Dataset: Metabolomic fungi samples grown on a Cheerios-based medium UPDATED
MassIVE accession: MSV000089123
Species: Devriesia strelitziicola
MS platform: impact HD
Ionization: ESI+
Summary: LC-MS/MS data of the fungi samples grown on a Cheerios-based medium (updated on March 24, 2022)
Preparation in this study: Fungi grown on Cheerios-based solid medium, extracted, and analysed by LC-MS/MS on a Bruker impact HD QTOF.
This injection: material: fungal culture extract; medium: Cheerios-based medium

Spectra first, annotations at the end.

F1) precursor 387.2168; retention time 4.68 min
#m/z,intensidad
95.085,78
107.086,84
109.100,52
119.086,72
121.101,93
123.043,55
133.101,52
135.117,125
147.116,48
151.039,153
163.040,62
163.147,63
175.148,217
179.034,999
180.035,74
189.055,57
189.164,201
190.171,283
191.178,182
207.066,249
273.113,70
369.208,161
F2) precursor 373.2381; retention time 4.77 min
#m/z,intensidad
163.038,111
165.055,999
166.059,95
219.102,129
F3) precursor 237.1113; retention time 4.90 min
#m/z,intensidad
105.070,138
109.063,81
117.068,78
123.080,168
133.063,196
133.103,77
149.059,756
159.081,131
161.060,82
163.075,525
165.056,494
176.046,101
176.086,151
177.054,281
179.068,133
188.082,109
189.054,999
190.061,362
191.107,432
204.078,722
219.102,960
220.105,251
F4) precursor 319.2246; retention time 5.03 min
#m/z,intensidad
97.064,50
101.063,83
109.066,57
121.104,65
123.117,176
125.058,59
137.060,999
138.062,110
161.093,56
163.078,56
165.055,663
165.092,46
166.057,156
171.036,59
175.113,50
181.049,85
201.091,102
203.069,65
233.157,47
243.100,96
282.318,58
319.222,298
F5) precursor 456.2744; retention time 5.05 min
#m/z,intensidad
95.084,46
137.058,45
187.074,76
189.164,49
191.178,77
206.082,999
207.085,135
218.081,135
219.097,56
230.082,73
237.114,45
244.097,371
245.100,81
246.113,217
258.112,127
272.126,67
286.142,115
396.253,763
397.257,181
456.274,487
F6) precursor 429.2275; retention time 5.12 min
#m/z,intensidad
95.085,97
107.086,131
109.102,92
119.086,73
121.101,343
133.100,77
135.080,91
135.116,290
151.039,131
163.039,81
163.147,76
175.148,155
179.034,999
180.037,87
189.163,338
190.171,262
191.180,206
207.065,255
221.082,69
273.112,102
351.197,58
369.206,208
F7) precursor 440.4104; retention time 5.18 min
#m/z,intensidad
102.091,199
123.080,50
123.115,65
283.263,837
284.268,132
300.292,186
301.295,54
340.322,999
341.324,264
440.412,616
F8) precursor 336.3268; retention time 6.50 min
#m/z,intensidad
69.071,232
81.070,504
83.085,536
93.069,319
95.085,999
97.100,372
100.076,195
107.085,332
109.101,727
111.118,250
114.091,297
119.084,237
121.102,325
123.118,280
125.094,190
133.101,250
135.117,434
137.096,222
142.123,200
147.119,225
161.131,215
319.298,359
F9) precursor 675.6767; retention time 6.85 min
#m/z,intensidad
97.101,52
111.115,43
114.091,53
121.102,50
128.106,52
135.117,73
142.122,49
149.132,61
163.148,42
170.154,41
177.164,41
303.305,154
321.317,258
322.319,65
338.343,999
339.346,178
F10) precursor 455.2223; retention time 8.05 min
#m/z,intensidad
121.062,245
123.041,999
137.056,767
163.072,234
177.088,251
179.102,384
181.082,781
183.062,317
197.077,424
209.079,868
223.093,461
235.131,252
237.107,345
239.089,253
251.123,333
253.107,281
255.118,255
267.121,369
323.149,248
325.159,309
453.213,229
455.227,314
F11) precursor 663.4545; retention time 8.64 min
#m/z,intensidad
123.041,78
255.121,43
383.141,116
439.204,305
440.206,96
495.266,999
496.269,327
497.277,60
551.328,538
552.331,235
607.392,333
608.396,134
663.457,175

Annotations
F1 (387.2168): Ion C23H31O5+, likely [M+H]+ of C23H30O5; structure open.
Annotated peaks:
  m/z 95.085 C7H11+
  m/z 107.086 C8H11+
  m/z 119.086 C9H11+
  m/z 121.101 C9H13+
  m/z 133.101 C10H13+
  m/z 135.117 C10H15+
  m/z 147.116 C11H15+
  m/z 151.039 C8H7O3+
  m/z 163.040 C9H7O3+
  m/z 163.147 C12H19+
  m/z 175.148 C13H19+
  m/z 179.034 C9H7O4+
  m/z 189.055 C11H9O3+ (C12H22O2 lost)
  m/z 189.164 C14H21+ (C9H10O5 lost)
  m/z 190.171 C14H22+•
  m/z 207.066 C11H11O4+ (C12H20O lost)
Chance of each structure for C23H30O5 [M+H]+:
  0.23 Stachybotrydial, CC1CCC2C(C)(C)C(O)CCC2(C)C12Cc1c(O)cc(C=O)c(C=O)c1O2
  0.13 Stachybotrane A, CC1CCC2C(C)(C)C(O)CCC2(C)C12Cc1c(O)cc3c(c1O2)COC3=O
  0.11 Stachartin B, CC1CCC2C(C)(C)C(O)CCC2(C)C12Cc1c(O)cc3c(c1O2)C(=O)OC3
  0.53 other
F2 (373.2381): Ion C23H33O4+, likely [M+H]+ of C23H32O4; structure open.
Annotated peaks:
  m/z 163.038 C9H7O3+
  m/z 165.055 C9H9O3+
  m/z 219.102 C13H15O3+ (C10H18O lost)
Chance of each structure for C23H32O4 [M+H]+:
  0.23 LL-Z1272.Episilon, CC(=CCc1c(O)cc(C)c(C=O)c1O)CCC1(C)C(C)CCC(=O)C1C
  0.17 Cc1cc(O)c2c(c1C=O)OC1(C2)C(C)CCC2C(C)(C)C(O)CCC21C
  0.05 CC1=C(Cc2c(O)cc(C)c(C=O)c2O)C2(C)CCC(O)C(C)(C)C2CC1
  0.55 other
F3 (237.1113): Ion C13H17O4+, likely [M+H]+ of C13H16O4; structure open.
Annotated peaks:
  m/z 105.070 C8H9+ (C5H8O4 lost)
  m/z 123.080 C8H11O+ (C5H6O3 lost)
  m/z 149.059 C9H9O2+ (C4H8O2 lost)
  m/z 161.060 C10H9O2+ (C3H8O2 lost)
  m/z 163.075 C10H11O2+ (C3H6O2 lost)
  m/z 165.056 C9H9O3+ (C4H8O lost)
  m/z 176.046 C10H8O3+•
  m/z 177.054 C10H9O3+ (C3H8O lost)
  m/z 189.054 C11H9O3+ (C2H8O lost)
  m/z 191.107 C12H15O2+ (CH2O2 lost)
  m/z 204.078 C12H12O3+•
  m/z 219.102 C13H15O3+ (H2O lost)
F4 (319.2246): The ion is C18H32NaO3+. Another ion of the same compound would help confirm this.
Annotated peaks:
  m/z 123.117 C9H15+ (C9H17NaO3 lost)
  m/z 161.093 C9H14NaO+ (C9H18O2 lost)
  m/z 165.092 C10H13O2+ (C8H19NaO lost)
  m/z 319.222 C18H32NaO3+ (precursor)
F5 (456.2744): Ion C27H38NO5+, likely [M+H]+ of C27H37NO5; structure open.
Annotated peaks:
  m/z 189.164 C14H21+
  m/z 206.082 C11H12NO3+
  m/z 218.081 C12H12NO3+
  m/z 244.097 C14H14NO3+
  m/z 246.113 C14H16NO3+
  m/z 258.112 C15H16NO3+ (C12H22O2 lost)
  m/z 396.253 C25H34NO3+ (C2H4O2 lost)
  m/z 456.274 C27H38NO5+ (precursor)
F6 (429.2275): [M+H]+ of C25H32O6; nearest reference CC(=O)OC1CCC2(C)C(CCC(C)C23Cc2c(O)cc4c(c2O3)COC4=O)C1(C)C, or a close isomer.
Annotated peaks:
  m/z 95.085 C7H11+
  m/z 107.086 C8H11+
  m/z 109.102 C8H13+
  m/z 119.086 C9H11+
  m/z 121.101 C9H13+
  m/z 135.116 C10H15+
  m/z 151.039 C8H7O3+
  m/z 163.039 C9H7O3+
  m/z 163.147 C12H19+
  m/z 175.148 C13H19+
  m/z 179.034 C9H7O4+
  m/z 189.163 C14H21+
  m/z 190.171 C14H22+•
  m/z 191.180 C14H23+
  m/z 207.065 C11H11O4+
  m/z 221.082 C12H13O4+
  m/z 273.112 C16H17O4+ (C9H16O2 lost)
  m/z 369.206 C23H29O4+ (C2H4O2 lost)
F7 (440.4104): Ion C27H54NO3+, likely [M+H]+ of C27H53NO3; structure open.
Annotated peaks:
  m/z 102.091 C5H12NO+
  m/z 123.080 C8H11O+
  m/z 283.263 C18H35O2+ (C9H19NO lost)
  m/z 340.322 C21H42NO2+ (C6H12O lost)
  m/z 440.412 C27H54NO3+ (precursor)
Chance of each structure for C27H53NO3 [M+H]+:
  0.20 CCCCCCCCCCCCCCCC(=O)OCCN1C(C)(C)CC(O)CC1(C)C (in silico)
  0.80 other
F8 (336.3268): Ion C22H42NO+, likely [M+H]+ of C22H41NO; structure open.
Annotated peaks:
  m/z 81.070 C6H9+
  m/z 83.085 C6H11+
  m/z 93.069 C7H9+
  m/z 95.085 C7H11+
  m/z 97.100 C7H13+
  m/z 100.076 C5H10NO+
  m/z 107.085 C8H11+
  m/z 109.101 C8H13+
  m/z 114.091 C6H12NO+
  m/z 121.102 C9H13+
  m/z 133.101 C10H13+
  m/z 135.117 C10H15+
  m/z 137.096 C9H13O+ (C13H29N lost)
  m/z 142.123 C8H16NO+ (C14H26 lost)
F9 (675.6767): The ion is C44H87N2O2+.
Annotated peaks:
  m/z 97.101 C7H13+
  m/z 114.091 C6H12NO+
  m/z 121.102 C9H13+
  m/z 135.117 C10H15+
  m/z 142.122 C8H16NO+
  m/z 149.132 C11H17+
  m/z 163.148 C12H19+
  m/z 170.154 C10H20NO+
  m/z 177.164 C13H21+
  m/z 303.305 C22H39+
  m/z 338.343 C22H44NO+
F10 (455.2223): No annotation.
F11 (663.4545): C42H63O4P, seen as [M+H]+. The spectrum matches Tris(2,4-di-tert-butylphenyl)phosphate, c1c(C(C)(C)C)ccc(OP(=O)(Oc2ccc(C(C)(C)C)cc2C(C)(C)C)Oc2ccc(C(C)(C)C)cc2C(C)(C)C)c1C(C)(C)C (MSI level 2).
Annotated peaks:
  m/z 383.141 C22H24O4P+
  m/z 439.204 C26H32O4P+
  m/z 495.266 C30H40O4P+ (C12H24 lost)
  m/z 551.328 C34H48O4P+ (C8H16 lost)
  m/z 607.392 C38H56O4P+ (C4H8 lost)
  m/z 663.457 C42H64O4P+ (precursor)
